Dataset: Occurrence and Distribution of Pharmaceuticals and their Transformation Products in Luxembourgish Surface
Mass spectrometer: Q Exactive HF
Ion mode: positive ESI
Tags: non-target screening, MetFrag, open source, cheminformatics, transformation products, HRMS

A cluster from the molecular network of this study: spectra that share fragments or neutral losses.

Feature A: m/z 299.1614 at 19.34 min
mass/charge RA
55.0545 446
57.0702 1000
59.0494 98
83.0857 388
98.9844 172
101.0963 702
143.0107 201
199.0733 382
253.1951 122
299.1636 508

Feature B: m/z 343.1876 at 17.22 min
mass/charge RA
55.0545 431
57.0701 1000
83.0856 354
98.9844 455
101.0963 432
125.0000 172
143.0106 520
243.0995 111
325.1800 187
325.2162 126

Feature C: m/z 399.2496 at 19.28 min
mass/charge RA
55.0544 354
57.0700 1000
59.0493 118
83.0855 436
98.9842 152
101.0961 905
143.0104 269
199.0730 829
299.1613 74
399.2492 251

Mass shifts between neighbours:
A to C: +100.0882, +C6H12O
B to C: +56.0620, +C4H8

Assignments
C: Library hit: Tri(butoxyethyl)phosphate; C18H39O7P; [M+H]+; C(CC)COCCOP(=O)(OCCOCCCC)OCCOCCCC.
A: Tentative: Bis(2-butoxyethyl) hydrogen phosphate (C12H27O6P, [M+H]+), O(CCOCCCC)P(=O)(O)OCCOCCCC, or a close isomer.
B: C14H32O7P+; most likely C14H31O7P as [M+H]+. No structure assigned. Likely class: Organic phosphoric acids and derivatives.
